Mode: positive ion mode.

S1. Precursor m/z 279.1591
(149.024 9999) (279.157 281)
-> C16H23O4+; most likely C16H22O4 as [M+H]+. No structure assigned. Class: Benzene and substituted derivatives. tR 22.0 min.
Possible structures for C16H22O4 [M+H]+ (probability): Octyl hydrogen phthalate, CCCCCCCCOC(=O)c1ccccc1C(=O)O, p=0.21; Diisobutyl phthalate, CC(C)COC(=O)c1ccccc1C(=O)OCC(C)C, p=0.06; Dibutyl phthalate, CCCCOC(=O)c1ccccc1C(=O)OCCCC, p=0.06; other, p=0.67
Assigned peaks: 149.024: C8H5O3+; 279.157: C16H23O4+ precursor

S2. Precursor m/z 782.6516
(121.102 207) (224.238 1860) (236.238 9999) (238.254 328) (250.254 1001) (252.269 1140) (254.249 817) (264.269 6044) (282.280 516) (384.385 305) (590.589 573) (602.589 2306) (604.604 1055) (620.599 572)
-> Fragments are those of a hexosylceramide. Mass fits HexCer 40:2;O2, C46H87NO8, as [M+H]+. tR 23.1 min.
Assigned peaks: 224.238: C15H30N+; 236.238: C16H30N+; 250.254: C17H32N+; 252.269: C17H34N+; 254.249: C16H32NO+; 264.269: C18H34N+; 282.280: C18H36NO+; 590.589: C39H76NO2+; 602.589: C40H76NO2+; 604.604: C40H78NO2+; 620.599: C40H78NO3+

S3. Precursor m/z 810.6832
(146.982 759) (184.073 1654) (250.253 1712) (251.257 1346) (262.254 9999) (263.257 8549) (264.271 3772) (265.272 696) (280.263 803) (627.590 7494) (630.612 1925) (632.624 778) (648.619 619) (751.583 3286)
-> Lipid: HexCer 42:2;O2 (C48H91NO8, [M+H]+). tR 23.3 min.
Assigned peaks: 250.253: C17H32N+; 262.254: C18H32N+; 264.271: C18H34N+; 280.263: C18H34NO+; 627.590: C39H79O5+

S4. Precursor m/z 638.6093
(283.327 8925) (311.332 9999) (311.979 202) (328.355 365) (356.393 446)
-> The ion is C40H80NO4+. tR 23.4 min.
Assigned peaks: 311.332: C21H43O+

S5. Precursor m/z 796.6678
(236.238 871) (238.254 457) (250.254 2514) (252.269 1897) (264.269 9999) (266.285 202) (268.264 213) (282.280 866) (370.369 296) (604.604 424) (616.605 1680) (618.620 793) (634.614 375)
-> Fragments are those of a hexosylceramide. Mass fits HexCer 18:1;O2/23:1, C47H89NO8, as [M+H]+. Double-bond positions are not determined. tR 23.6 min.
Assigned peaks: 236.238: C16H30N+; 238.254: C16H32N+; 250.254: C17H32N+; 252.269: C17H34N+; 264.269: C18H34N+; 282.280: C18H36NO+; 604.604: C40H78NO2+; 616.605: C41H78NO2+; 618.620: C41H80NO2+

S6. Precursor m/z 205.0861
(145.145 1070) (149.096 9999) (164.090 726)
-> The ion is C12H13O3+. tR 24.2 min.
Possible structures for C12H12O3 [M+H]+ (probability): 4-ethyl-7-methoxycoumarin, CCc1cc(=O)oc2cc(OC)ccc12, p=0.18; other, p=0.82
Assigned peaks: 149.096: C10H13O+

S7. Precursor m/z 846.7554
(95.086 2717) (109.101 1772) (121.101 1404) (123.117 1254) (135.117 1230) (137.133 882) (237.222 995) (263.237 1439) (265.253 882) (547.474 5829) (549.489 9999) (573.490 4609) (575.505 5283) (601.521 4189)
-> Level 3: TG 50:3 | C53H96O6 | [M+NH4]+. tR 27.1 min.
Assigned peaks: 95.086: C7H11+; 109.101: C8H13+; 121.101: C9H13+; 123.117: C9H15+; 135.117: C10H15+; 137.133: C10H17+; 237.222: C16H29O+; 263.237: C18H31O+; 265.253: C18H33O+; 547.474: C35H63O4+; 549.489: C35H65O4+; 573.490: C37H65O4+; 575.505: C37H67O4+; 601.521: C39H69O4+

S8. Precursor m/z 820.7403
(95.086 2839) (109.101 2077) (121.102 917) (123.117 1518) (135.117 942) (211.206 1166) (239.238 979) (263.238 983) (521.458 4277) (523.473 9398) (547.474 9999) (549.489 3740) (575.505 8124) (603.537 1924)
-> Level 3: TG 48:2 | C51H94O6 | [M+NH4]+. tR 27.1 min.
Assigned peaks: 95.086: C7H11+; 109.101: C8H13+; 121.102: C9H13+; 123.117: C9H15+; 135.117: C10H15+; 211.206: C14H27O+; 239.238: C16H31O+; 263.238: C18H31O+; 521.458: C33H61O4+; 523.473: C33H63O4+; 547.474: C35H63O4+; 549.489: C35H65O4+; 575.505: C37H67O4+; 603.537: C39H71O4+

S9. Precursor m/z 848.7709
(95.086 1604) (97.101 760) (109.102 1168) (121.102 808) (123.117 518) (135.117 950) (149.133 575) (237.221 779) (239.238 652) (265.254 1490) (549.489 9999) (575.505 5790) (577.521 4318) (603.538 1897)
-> [M+NH4]+ of TG 50:2, C53H98O6 (rule-based lipid annotation). tR 27.5 min.
Assigned peaks: 95.086: C7H11+; 97.101: C7H13+; 109.102: C8H13+; 121.102: C9H13+; 123.117: C9H15+; 135.117: C10H15+; 149.133: C11H17+; 237.221: C16H29O+; 239.238: C16H31O+; 265.254: C18H33O+; 549.489: C35H65O4+; 575.505: C37H67O4+; 577.521: C37H69O4+; 603.538: C39H71O4+

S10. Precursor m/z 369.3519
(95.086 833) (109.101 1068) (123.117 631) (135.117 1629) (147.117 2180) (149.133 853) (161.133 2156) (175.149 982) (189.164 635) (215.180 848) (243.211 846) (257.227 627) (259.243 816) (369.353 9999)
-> The ion is C27H45+. Class: Steroids and steroid derivatives. tR 27.6 min.
Assigned peaks: 95.086: C7H11+; 109.101: C8H13+; 123.117: C9H15+; 135.117: C10H15+; 147.117: C11H15+; 149.133: C11H17+; 161.133: C12H17+; 175.149: C13H19+; 189.164: C14H21+; 215.180: C16H23+; 243.211: C18H27+; 257.227: C19H29+; 259.243: C19H31+; 369.353: C27H45+ precursor

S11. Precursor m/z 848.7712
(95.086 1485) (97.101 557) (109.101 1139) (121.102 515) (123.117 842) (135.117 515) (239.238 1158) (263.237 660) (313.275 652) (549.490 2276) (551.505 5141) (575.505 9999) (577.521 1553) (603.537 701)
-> Level 3: TG 50:2 | C53H98O6 | [M+NH4]+. tR 27.7 min.
Assigned peaks: 95.086: C7H11+; 97.101: C7H13+; 109.101: C8H13+; 121.102: C9H13+; 123.117: C9H15+; 135.117: C10H15+; 239.238: C16H31O+; 263.237: C18H31O+; 313.275: C19H37O3+; 549.490: C35H65O4+; 551.505: C35H67O4+; 575.505: C37H67O4+; 577.521: C37H69O4+; 603.537: C39H71O4+

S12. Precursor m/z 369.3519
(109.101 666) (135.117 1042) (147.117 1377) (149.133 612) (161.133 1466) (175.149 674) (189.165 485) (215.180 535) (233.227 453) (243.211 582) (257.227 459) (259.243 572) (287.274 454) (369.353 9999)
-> The ion is C27H45+. Class: Steroids and steroid derivatives. tR 27.7 min.
Assigned peaks: 109.101: C8H13+; 135.117: C10H15+; 147.117: C11H15+; 149.133: C11H17+; 161.133: C12H17+; 175.149: C13H19+; 189.165: C14H21+; 215.180: C16H23+; 233.227: C17H29+; 243.211: C18H27+; 257.227: C19H29+; 259.243: C19H31+; 287.274: C21H35+; 369.353: C27H45+ precursor

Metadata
Organism or sample type: Homo sapiens
Mass spectrometer: LTQ Velos ETD
Run details: material: cerebrospinal fluid; clinical group: reference population, no known metabolic disease; method: LC-MS/MS lipidomics, positive mode
Dataset: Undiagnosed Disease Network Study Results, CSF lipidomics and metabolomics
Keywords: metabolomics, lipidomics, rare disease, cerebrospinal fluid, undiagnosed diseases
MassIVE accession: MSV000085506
